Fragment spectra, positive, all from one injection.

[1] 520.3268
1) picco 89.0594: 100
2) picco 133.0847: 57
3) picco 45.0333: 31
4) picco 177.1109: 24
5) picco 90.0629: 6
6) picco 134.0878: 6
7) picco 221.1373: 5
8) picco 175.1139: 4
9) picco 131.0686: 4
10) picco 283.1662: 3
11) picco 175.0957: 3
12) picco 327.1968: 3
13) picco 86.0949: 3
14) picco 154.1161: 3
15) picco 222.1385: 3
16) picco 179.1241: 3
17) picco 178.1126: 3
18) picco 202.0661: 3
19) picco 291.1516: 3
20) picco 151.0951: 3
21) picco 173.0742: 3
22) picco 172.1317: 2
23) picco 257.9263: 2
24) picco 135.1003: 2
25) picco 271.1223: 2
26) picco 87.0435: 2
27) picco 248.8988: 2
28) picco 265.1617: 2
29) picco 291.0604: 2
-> C22H46O12, seen as [M+NH4]+; assigned to undecaethylene glycol, OCCOCCOCCOCCOCCOCCOCCOCCOCCOCCOCCO. Class: Organooxygen compounds. Eluted at 5.6 min.
Chance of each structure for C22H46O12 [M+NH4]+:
92% undecaethylene glycol, OCCOCCOCCOCCOCCOCCOCCOCCOCCOCCOCCO
8% none of these
Fragment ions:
45.0333 = C2H5O+
89.0594 = C4H9O2+
133.0847 = C6H13O3+
177.1109 = C8H17O4+
221.1373 = C10H21O5+

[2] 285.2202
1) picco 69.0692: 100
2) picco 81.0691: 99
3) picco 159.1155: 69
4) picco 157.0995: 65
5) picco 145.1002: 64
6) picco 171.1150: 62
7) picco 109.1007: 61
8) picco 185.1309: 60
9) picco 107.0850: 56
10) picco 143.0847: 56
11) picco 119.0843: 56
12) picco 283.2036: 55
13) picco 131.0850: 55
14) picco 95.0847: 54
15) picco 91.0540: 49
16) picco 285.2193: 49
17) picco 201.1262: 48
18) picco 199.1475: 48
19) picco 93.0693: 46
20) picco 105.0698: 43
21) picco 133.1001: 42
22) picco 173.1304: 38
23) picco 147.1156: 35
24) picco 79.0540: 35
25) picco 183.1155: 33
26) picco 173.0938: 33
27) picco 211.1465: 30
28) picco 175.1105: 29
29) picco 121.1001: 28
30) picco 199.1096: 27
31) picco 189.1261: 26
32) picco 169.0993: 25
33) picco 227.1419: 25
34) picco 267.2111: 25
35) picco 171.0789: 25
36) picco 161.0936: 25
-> Composition C20H29O+; not identified further. Eluted at 8.8 min.
Fragment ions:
69.0692 = C5H9+
79.0540 = C6H7+
81.0691 = C6H9+
91.0540 = C7H7+
93.0693 = C7H9+
95.0847 = C7H11+
105.0698 = C8H9+
107.0850 = C8H11+
109.1007 = C8H13+
119.0843 = C9H11+
121.1001 = C9H13+
131.0850 = C10H11+
133.1001 = C10H13+
143.0847 = C11H11+
145.1002 = C11H13+
147.1156 = C11H15+
157.0995 = C12H13+
159.1155 = C12H15+
169.0993 = C13H13+
171.0789 = C12H11O+
171.1150 = C13H15+
175.1105 = C12H15O+
183.1155 = C14H15+
185.1309 = C14H17+
189.1261 = C13H17O+ (loss of C7H12)
199.1096 = C14H15O+ (loss of C6H14)
199.1475 = C15H19+ (loss of C5H10O)
201.1262 = C14H17O+ (loss of C6H12)
211.1465 = C16H19+ (loss of C4H10O)
227.1419 = C16H19O+ (loss of C4H10)
285.2193 = precursor

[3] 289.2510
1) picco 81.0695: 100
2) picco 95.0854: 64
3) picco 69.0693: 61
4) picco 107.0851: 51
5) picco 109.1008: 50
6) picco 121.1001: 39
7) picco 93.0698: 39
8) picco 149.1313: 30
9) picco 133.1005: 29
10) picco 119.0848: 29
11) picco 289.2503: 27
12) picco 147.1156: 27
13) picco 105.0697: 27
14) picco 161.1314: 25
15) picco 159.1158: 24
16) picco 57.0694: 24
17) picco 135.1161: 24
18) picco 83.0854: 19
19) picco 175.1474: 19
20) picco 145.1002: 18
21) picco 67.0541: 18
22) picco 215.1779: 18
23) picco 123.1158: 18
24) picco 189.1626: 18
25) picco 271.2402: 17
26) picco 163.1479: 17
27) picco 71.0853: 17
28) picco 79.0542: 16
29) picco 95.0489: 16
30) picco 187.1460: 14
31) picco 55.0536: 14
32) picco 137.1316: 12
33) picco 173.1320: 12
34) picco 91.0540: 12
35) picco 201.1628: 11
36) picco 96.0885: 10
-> Composition C20H33O+; not identified further. Class: Prenol lipids. Eluted at 9.1 min.
Fragment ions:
55.0536 = C4H7+
57.0694 = C4H9+
67.0541 = C5H7+
69.0693 = C5H9+
71.0853 = C5H11+
79.0542 = C6H7+
81.0695 = C6H9+
83.0854 = C6H11+
91.0540 = C7H7+
93.0698 = C7H9+
95.0489 = C6H7O+
95.0854 = C7H11+
105.0697 = C8H9+
107.0851 = C8H11+
109.1008 = C8H13+
119.0848 = C9H11+
121.1001 = C9H13+
133.1005 = C10H13+
135.1161 = C10H15+
137.1316 = C10H17+
145.1002 = C11H13+
147.1156 = C11H15+
149.1313 = C11H17+
159.1158 = C12H15+
161.1314 = C12H17+
163.1479 = C12H19+
173.1320 = C13H17+
175.1474 = C13H19+
189.1626 = C14H21+
201.1628 = C15H21+ (loss of C5H12O)
215.1779 = C16H23+ (loss of C4H10O)
271.2402 = C20H31+ (loss of H2O)
289.2503 = precursor

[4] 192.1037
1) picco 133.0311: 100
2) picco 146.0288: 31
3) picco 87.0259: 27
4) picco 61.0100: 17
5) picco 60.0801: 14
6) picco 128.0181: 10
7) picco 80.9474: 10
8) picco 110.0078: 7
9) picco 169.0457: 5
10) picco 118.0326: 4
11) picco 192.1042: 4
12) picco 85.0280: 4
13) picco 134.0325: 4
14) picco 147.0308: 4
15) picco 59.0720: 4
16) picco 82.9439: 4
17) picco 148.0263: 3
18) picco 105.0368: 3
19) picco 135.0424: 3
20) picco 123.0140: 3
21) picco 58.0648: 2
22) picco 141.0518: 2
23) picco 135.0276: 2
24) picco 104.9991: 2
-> Composition C8H18NO2S+; not identified further. Eluted at 1.2 min.
Chance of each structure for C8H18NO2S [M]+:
30% [(1S)-1-carboxy-3-methylsulfanylpropyl]-trimethylazanium, CSCCC(C(=O)O)[N+](C)(C)C
70% none of these
Fragment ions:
60.0801 = C3H10N+
61.0100 = C2H5S+
85.0280 = C4H5O2+
87.0259 = C4H7S+
133.0311 = C5H9O2S+ (loss of C3H9N)
192.1042 = precursor

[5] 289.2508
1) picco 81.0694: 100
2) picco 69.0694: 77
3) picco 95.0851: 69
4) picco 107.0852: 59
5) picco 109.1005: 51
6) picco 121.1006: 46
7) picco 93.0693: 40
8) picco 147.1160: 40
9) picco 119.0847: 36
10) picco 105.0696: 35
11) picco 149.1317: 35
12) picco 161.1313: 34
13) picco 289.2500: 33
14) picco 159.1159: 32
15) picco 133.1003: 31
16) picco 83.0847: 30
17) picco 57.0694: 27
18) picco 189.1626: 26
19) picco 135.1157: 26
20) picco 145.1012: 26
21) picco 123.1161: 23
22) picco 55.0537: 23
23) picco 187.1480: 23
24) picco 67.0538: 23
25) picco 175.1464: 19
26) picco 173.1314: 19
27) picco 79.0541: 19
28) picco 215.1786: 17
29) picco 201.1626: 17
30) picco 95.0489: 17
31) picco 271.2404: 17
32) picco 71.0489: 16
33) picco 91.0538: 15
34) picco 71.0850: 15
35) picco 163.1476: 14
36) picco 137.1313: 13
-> Composition C20H33O+; not identified further. Eluted at 9.2 min.
Fragment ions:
55.0537 = C4H7+
57.0694 = C4H9+
67.0538 = C5H7+
69.0694 = C5H9+
71.0489 = C4H7O+
71.0850 = C5H11+
79.0541 = C6H7+
81.0694 = C6H9+
83.0847 = C6H11+
91.0538 = C7H7+
93.0693 = C7H9+
95.0489 = C6H7O+
95.0851 = C7H11+
105.0696 = C8H9+
107.0852 = C8H11+
109.1005 = C8H13+
119.0847 = C9H11+
121.1006 = C9H13+
133.1003 = C10H13+
135.1157 = C10H15+
137.1313 = C10H17+
145.1012 = C11H13+
147.1160 = C11H15+
149.1317 = C11H17+
159.1159 = C12H15+
161.1313 = C12H17+
163.1476 = C12H19+
173.1314 = C13H17+
175.1464 = C13H19+
187.1480 = C14H19+
189.1626 = C14H21+
201.1626 = C15H21+ (loss of C5H12O)
215.1786 = C16H23+ (loss of C4H10O)
271.2404 = C20H31+ (loss of H2O)
289.2500 = precursor

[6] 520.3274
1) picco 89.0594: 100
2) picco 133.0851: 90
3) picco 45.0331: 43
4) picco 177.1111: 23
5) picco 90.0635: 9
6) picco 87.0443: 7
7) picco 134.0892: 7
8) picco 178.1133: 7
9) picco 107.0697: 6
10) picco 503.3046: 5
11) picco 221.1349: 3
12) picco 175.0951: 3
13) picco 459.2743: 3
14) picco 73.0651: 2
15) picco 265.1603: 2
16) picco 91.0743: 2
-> C22H46O12, seen as [M+NH4]+; assigned to undecaethylene glycol, OCCOCCOCCOCCOCCOCCOCCOCCOCCOCCOCCO. Class: Organooxygen compounds. Eluted at 5.6 min.
Chance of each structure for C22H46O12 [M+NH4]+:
93% undecaethylene glycol, OCCOCCOCCOCCOCCOCCOCCOCCOCCOCCOCCO
7% none of these
Fragment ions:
45.0331 = C2H5O+
87.0443 = C4H7O2+
89.0594 = C4H9O2+
107.0697 = C4H11O3+
133.0851 = C6H13O3+
177.1111 = C8H17O4+
503.3046 = C22H47O12+ (loss of NH3)

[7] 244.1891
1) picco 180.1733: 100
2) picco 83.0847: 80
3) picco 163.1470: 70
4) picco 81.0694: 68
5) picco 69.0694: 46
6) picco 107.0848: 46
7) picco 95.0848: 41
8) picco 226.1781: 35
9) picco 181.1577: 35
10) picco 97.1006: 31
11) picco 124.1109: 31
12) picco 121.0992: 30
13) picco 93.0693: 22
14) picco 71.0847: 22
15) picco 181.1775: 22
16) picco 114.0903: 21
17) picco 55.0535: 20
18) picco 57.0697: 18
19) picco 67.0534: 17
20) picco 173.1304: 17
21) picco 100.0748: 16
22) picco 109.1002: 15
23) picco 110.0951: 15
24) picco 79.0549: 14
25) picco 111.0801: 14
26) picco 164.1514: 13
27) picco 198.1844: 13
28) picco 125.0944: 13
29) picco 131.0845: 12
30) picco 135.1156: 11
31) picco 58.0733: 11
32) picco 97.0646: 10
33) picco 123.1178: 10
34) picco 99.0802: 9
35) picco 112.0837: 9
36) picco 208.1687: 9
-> Level 3: related to the [M+H]+ ion of Brassylic acid, O=C(O)CCCCCCCCCCCC(=O)O, with +HN -O (-0.9840 Da). Ion C13H26NO3+, neutral C13H25NO3. Probably O replaced by NH (such as acid to amide); the site is not known. The formula is firmer than the structure. Eluted at 7.1 min.
Fragment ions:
55.0535 = C4H7+
57.0697 = C4H9+
67.0534 = C5H7+
69.0694 = C5H9+
71.0847 = C5H11+
81.0694 = C6H9+
83.0847 = C6H11+
93.0693 = C7H9+
95.0848 = C7H11+
97.0646 = C6H9O+
97.1006 = C7H13+
100.0748 = C5H10NO+
107.0848 = C8H11+
109.1002 = C8H13+
110.0951 = C7H12N+
111.0801 = C7H11O+
114.0903 = C6H12NO+
124.1109 = C8H14N+
131.0845 = C10H11+
135.1156 = C10H15+
163.1470 = C12H19+ (loss of CH7NO3)
180.1733 = C12H22N+ (loss of CH2O2 + H2O)
181.1577 = C12H21O+ (loss of CH5NO2)
198.1844 = C12H24NO+ (loss of CH2O2)
208.1687 = C13H22NO+ (loss of 2 H2O)
226.1781 = C13H24NO2+ (loss of H2O)

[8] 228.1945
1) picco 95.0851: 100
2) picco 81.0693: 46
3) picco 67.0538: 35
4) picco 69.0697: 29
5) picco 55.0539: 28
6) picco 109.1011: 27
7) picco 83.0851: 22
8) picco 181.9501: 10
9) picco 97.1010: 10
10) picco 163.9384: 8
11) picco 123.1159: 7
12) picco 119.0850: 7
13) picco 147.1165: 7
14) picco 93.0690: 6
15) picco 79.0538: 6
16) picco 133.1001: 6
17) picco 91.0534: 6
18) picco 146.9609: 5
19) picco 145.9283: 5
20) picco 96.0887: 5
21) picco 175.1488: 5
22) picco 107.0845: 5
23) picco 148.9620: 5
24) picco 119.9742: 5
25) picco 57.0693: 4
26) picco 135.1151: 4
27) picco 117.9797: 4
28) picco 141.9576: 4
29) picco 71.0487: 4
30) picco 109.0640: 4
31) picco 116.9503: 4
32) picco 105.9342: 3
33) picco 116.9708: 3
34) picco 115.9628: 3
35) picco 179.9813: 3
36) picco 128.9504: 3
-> Composition C13H26NO2+; not identified further. Eluted at 7.7 min.
Fragment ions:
55.0539 = C4H7+
57.0693 = C4H9+
67.0538 = C5H7+
69.0697 = C5H9+
79.0538 = C6H7+
81.0693 = C6H9+
83.0851 = C6H11+
91.0534 = C7H7+
93.0690 = C7H9+
95.0851 = C7H11+
97.1010 = C7H13+
107.0845 = C8H11+
109.1011 = C8H13+
119.0850 = C9H11+
133.1001 = C10H13+ (loss of C3H13NO2)
135.1151 = C10H15+ (loss of C3H11NO2)
147.1165 = C11H15+ (loss of C2H11NO2)

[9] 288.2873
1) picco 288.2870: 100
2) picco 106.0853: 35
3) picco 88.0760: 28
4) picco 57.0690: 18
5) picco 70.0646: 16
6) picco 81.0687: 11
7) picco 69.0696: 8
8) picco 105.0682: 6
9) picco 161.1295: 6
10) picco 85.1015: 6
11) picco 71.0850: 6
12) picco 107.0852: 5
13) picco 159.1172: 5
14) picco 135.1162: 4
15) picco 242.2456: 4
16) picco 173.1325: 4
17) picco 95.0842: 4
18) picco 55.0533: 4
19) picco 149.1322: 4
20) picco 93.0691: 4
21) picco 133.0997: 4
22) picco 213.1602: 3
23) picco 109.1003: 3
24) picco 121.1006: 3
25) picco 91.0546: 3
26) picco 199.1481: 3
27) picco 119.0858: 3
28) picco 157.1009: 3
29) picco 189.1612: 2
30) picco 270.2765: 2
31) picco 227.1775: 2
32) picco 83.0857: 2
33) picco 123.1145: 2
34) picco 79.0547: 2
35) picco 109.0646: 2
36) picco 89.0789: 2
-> Composition C17H38NO2+; not identified further. Eluted at 7.4 min.
Fragment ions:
55.0533 = C4H7+
57.0690 = C4H9+
69.0696 = C5H9+
71.0850 = C5H11+
79.0547 = C6H7+
81.0687 = C6H9+
83.0857 = C6H11+
85.1015 = C6H13+
93.0691 = C7H9+
95.0842 = C7H11+
107.0852 = C8H11+
109.1003 = C8H13+
121.1006 = C9H13+
135.1162 = C10H15+
149.1322 = C11H17+
242.2456 = C15H32NO+ (loss of C2H6O)
270.2765 = C17H36NO+ (loss of H2O)
288.2870 = precursor

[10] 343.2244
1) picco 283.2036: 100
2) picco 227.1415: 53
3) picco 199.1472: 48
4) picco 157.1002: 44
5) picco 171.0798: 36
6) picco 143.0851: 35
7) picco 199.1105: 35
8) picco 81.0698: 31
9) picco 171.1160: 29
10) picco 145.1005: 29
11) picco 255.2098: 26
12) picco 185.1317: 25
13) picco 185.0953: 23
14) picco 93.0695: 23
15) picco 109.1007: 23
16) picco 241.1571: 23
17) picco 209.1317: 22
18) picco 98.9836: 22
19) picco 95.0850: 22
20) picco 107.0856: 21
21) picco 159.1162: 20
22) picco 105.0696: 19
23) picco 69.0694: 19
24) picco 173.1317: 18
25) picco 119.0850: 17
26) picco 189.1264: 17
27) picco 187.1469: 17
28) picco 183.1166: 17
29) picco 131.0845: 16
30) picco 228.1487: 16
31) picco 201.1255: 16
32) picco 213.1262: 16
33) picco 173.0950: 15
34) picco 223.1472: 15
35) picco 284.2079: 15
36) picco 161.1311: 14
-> Composition C22H31O3+; not identified further. Eluted at 8.8 min.
Fragment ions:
69.0694 = C5H9+
81.0698 = C6H9+
93.0695 = C7H9+
95.0850 = C7H11+
105.0696 = C8H9+
107.0856 = C8H11+
109.1007 = C8H13+
119.0850 = C9H11+
131.0845 = C10H11+
143.0851 = C11H11+
145.1005 = C11H13+
157.1002 = C12H13+
159.1162 = C12H15+
161.1311 = C12H17+
171.0798 = C12H11O+
171.1160 = C13H15+
173.0950 = C12H13O+
173.1317 = C13H17+
183.1166 = C14H15+
185.0953 = C13H13O+
185.1317 = C14H17+
187.1469 = C14H19+
189.1264 = C13H17O+
199.1105 = C14H15O+
199.1472 = C15H19+
201.1255 = C14H17O+
209.1317 = C16H17+
213.1262 = C15H17O+
223.1472 = C17H19+
227.1415 = C16H19O+
228.1487 = C16H20O+•
241.1571 = C17H21O+
255.2098 = C19H27+ (loss of C3H4O3)
283.2036 = C20H27O+ (loss of C2H4O2)

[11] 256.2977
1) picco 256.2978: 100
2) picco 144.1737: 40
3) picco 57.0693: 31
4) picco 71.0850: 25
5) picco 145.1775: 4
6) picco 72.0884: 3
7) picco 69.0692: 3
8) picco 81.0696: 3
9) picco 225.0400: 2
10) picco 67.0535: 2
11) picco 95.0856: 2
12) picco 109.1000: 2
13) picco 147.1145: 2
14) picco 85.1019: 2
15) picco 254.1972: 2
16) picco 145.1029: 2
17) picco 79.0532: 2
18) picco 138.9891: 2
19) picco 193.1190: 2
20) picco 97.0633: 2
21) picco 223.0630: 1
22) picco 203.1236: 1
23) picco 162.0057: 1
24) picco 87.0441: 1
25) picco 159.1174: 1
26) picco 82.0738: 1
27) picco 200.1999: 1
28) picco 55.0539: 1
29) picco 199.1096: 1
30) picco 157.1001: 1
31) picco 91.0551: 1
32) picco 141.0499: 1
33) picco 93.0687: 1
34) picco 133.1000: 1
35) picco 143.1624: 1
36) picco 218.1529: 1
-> Composition C17H38N+; not identified further. Class: Organonitrogen compounds. Eluted at 7.6 min.
Fragment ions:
57.0693 = C4H9+
69.0692 = C5H9+
71.0850 = C5H11+
144.1737 = C9H22N+
256.2978 = precursor

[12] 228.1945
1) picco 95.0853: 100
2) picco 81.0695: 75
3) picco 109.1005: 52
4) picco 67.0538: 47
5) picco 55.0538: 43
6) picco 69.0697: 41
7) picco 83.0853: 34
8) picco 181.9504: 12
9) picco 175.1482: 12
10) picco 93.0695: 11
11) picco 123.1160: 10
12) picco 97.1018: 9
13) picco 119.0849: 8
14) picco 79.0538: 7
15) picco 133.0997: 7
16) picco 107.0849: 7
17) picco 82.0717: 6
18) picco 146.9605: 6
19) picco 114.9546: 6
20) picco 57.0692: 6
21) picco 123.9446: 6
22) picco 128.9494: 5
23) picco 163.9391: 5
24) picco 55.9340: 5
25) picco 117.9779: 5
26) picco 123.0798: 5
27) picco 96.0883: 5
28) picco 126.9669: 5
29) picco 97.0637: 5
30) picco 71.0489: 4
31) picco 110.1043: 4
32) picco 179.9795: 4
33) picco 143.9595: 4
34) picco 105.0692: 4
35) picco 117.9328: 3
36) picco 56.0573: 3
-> Composition C13H26NO2+; not identified further. Eluted at 7.6 min.
Fragment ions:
55.0538 = C4H7+
57.0692 = C4H9+
67.0538 = C5H7+
69.0697 = C5H9+
71.0489 = C4H7O+
79.0538 = C6H7+
81.0695 = C6H9+
83.0853 = C6H11+
93.0695 = C7H9+
95.0853 = C7H11+
97.0637 = C6H9O+
107.0849 = C8H11+
109.1005 = C8H13+
119.0849 = C9H11+
123.0798 = C8H11O+
133.0997 = C10H13+ (loss of C3H13NO2)
175.1482 = C13H19+ (loss of 2 H2O + NH3)

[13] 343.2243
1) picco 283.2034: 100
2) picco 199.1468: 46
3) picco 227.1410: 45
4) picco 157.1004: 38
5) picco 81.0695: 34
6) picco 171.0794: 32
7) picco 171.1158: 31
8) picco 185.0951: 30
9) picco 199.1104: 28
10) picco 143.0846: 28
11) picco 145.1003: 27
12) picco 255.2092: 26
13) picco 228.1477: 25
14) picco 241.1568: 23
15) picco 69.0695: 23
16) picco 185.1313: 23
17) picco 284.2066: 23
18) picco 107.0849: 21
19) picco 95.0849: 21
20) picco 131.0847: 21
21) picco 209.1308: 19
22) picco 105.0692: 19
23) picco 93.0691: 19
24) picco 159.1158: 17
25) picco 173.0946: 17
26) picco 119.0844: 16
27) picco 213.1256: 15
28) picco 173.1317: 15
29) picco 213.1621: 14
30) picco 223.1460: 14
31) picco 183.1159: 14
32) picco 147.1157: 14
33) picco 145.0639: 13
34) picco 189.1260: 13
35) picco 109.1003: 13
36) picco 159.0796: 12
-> Composition C22H31O3+; not identified further. Eluted at 8.9 min.
Fragment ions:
69.0695 = C5H9+
81.0695 = C6H9+
93.0691 = C7H9+
95.0849 = C7H11+
105.0692 = C8H9+
107.0849 = C8H11+
109.1003 = C8H13+
119.0844 = C9H11+
131.0847 = C10H11+
143.0846 = C11H11+
145.0639 = C10H9O+
145.1003 = C11H13+
147.1157 = C11H15+
157.1004 = C12H13+
159.0796 = C11H11O+
159.1158 = C12H15+
171.0794 = C12H11O+
171.1158 = C13H15+
173.0946 = C12H13O+
173.1317 = C13H17+
183.1159 = C14H15+
185.0951 = C13H13O+
185.1313 = C14H17+
189.1260 = C13H17O+
199.1104 = C14H15O+
199.1468 = C15H19+
209.1308 = C16H17+
213.1256 = C15H17O+
213.1621 = C16H21+
223.1460 = C17H19+
227.1410 = C16H19O+
241.1568 = C17H21O+
255.2092 = C19H27+ (loss of C3H4O3)
283.2034 = C20H27O+ (loss of C2H4O2)

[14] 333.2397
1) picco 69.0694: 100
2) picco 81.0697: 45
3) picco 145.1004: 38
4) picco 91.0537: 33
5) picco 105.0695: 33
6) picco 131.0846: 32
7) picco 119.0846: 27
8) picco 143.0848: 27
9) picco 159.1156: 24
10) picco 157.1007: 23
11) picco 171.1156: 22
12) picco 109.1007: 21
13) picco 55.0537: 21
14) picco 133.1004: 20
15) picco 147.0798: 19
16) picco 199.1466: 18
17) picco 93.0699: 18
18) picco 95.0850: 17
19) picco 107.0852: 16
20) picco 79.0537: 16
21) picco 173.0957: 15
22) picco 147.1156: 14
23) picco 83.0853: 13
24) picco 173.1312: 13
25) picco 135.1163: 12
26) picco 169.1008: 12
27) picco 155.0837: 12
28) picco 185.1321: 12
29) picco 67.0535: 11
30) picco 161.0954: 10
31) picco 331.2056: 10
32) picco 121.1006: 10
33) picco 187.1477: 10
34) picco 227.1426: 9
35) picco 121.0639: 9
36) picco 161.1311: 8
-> Composition C21H33O3+; not identified further. Eluted at 8.7 min.
Fragment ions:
55.0537 = C4H7+
67.0535 = C5H7+
69.0694 = C5H9+
79.0537 = C6H7+
81.0697 = C6H9+
83.0853 = C6H11+
91.0537 = C7H7+
93.0699 = C7H9+
95.0850 = C7H11+
105.0695 = C8H9+
107.0852 = C8H11+
109.1007 = C8H13+
119.0846 = C9H11+
121.0639 = C8H9O+
121.1006 = C9H13+
131.0846 = C10H11+
133.1004 = C10H13+
135.1163 = C10H15+
143.0848 = C11H11+
145.1004 = C11H13+
147.0798 = C10H11O+
147.1156 = C11H15+
155.0837 = C12H11+
157.1007 = C12H13+
159.1156 = C12H15+
161.0954 = C11H13O+
161.1311 = C12H17+
169.1008 = C13H13+
171.1156 = C13H15+
173.0957 = C12H13O+
173.1312 = C13H17+
185.1321 = C14H17+
187.1477 = C14H19+
199.1466 = C15H19+

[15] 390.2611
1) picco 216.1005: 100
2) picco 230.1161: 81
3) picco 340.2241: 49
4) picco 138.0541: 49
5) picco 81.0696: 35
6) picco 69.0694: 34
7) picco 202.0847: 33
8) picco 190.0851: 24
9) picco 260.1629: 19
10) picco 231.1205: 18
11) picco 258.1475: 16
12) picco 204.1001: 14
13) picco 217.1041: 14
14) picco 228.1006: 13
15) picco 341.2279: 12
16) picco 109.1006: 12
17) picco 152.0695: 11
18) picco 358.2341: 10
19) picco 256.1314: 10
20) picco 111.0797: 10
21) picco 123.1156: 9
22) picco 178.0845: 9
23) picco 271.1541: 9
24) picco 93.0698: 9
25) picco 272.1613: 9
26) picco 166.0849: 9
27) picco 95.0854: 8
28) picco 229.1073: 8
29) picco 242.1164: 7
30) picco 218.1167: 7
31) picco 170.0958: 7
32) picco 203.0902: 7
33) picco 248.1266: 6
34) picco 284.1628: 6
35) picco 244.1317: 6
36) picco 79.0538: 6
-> Ion C23H36NO4+, likely [M+H]+ of C23H35NO4; structure open. Eluted at 9.1 min.
Fragment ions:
69.0694 = C5H9+
79.0538 = C6H7+
81.0696 = C6H9+
93.0698 = C7H9+
95.0854 = C7H11+
109.1006 = C8H13+
111.0797 = C7H11O+
138.0541 = C7H8NO2+
152.0695 = C8H10NO2+
166.0849 = C9H12NO2+
170.0958 = C12H12N+
178.0845 = C10H12NO2+
190.0851 = C11H12NO2+
202.0847 = C12H12NO2+
204.1001 = C12H14NO2+
216.1005 = C13H14NO2+
218.1167 = C13H16NO2+
230.1161 = C14H16NO2+
244.1317 = C15H18NO2+
248.1266 = C14H18NO3+
258.1475 = C16H20NO2+
260.1629 = C16H22NO2+
340.2241 = C22H30NO2+ (loss of CH6O2)
358.2341 = C22H32NO3+ (loss of CH4O)

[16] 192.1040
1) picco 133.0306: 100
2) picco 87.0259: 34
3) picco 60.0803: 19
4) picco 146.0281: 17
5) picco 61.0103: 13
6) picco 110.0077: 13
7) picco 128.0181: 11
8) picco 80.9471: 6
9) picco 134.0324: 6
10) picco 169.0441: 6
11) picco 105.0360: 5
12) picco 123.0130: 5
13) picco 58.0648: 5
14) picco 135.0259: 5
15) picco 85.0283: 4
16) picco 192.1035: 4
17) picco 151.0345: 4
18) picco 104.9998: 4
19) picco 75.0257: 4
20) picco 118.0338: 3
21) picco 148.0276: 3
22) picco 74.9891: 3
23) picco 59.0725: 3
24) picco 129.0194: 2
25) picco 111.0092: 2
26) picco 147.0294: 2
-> Composition C8H18NO2S+; not identified further. Eluted at 1.2 min.
Chance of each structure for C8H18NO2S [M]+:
30% [(1S)-1-carboxy-3-methylsulfanylpropyl]-trimethylazanium, CSCCC(C(=O)O)[N+](C)(C)C
70% none of these
Fragment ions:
58.0648 = C3H8N+
60.0803 = C3H10N+
61.0103 = C2H5S+
87.0259 = C4H7S+
105.0360 = C4H9OS+ (loss of C4H9NO)
133.0306 = C5H9O2S+ (loss of C3H9N)
192.1035 = precursor

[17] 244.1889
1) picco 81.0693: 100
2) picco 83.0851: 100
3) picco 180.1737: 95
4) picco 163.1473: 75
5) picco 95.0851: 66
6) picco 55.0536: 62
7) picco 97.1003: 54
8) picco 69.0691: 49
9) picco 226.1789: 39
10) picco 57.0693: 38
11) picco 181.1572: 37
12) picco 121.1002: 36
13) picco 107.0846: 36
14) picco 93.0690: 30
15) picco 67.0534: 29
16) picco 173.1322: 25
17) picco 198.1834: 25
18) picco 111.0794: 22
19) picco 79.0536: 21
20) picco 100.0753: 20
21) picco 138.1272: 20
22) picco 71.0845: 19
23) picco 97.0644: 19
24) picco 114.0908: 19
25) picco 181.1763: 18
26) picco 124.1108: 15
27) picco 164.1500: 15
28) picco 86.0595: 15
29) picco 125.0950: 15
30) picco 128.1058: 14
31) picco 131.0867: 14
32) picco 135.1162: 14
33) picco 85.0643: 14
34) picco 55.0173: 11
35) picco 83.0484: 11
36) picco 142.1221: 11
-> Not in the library, but it fragments like Brassylic acid (O=C(O)CCCCCCCCCCCC(=O)O) offset by -0.9840 = +HN -O. Formula C13H25NO3, [M+H]+. Likely change: O replaced by NH (such as acid to amide). Treat the relationship as a lead only. Eluted at 7.1 min.
Fragment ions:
55.0536 = C4H7+
57.0693 = C4H9+
67.0534 = C5H7+
69.0691 = C5H9+
71.0845 = C5H11+
79.0536 = C6H7+
81.0693 = C6H9+
83.0484 = C5H7O+
83.0851 = C6H11+
85.0643 = C5H9O+
93.0690 = C7H9+
95.0851 = C7H11+
97.0644 = C6H9O+
97.1003 = C7H13+
100.0753 = C5H10NO+
107.0846 = C8H11+
111.0794 = C7H11O+
114.0908 = C6H12NO+
121.1002 = C9H13+
124.1108 = C8H14N+
125.0950 = C8H13O+
128.1058 = C7H14NO+
135.1162 = C10H15+
138.1272 = C9H16N+
142.1221 = C8H16NO+
163.1473 = C12H19+ (loss of CH7NO3)
173.1322 = C13H17+ (loss of H9NO3)
180.1737 = C12H22N+ (loss of CH2O2 + H2O)
181.1572 = C12H21O+ (loss of CH5NO2)
198.1834 = C12H24NO+ (loss of CH2O2)
226.1789 = C13H24NO2+ (loss of H2O)

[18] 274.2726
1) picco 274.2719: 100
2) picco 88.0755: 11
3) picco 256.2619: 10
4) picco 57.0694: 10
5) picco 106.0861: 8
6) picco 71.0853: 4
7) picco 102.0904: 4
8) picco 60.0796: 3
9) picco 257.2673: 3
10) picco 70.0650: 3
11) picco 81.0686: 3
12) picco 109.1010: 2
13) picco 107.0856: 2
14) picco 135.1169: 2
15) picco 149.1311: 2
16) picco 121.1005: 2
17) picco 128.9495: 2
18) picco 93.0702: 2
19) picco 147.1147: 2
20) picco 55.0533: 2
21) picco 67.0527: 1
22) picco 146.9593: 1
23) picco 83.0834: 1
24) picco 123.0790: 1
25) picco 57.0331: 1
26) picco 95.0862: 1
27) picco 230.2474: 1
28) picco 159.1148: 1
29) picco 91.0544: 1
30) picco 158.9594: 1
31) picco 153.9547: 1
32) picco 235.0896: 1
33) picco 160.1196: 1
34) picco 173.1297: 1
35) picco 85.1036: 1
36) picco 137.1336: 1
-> Composition C16H36NO2+; not identified further. Eluted at 7.3 min.
Fragment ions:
55.0533 = C4H7+
57.0331 = C3H5O+
57.0694 = C4H9+
71.0853 = C5H11+
81.0686 = C6H9+
93.0702 = C7H9+
107.0856 = C8H11+
109.1010 = C8H13+
121.1005 = C9H13+
135.1169 = C10H15+
149.1311 = C11H17+
230.2474 = C14H32NO+ (loss of C2H4O)
256.2619 = C16H34NO+ (loss of H2O)
274.2719 = precursor

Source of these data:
Organisms in the study include: Taonia atomaria, Dictyota dichotoma, Dictyota spiralis, Padina pavonica
Acquired on: HR-LCMS q-Tof
Material: brown alga thallus
Title: 4 seaweed surface and total metabolome Villefranche CMAPO project
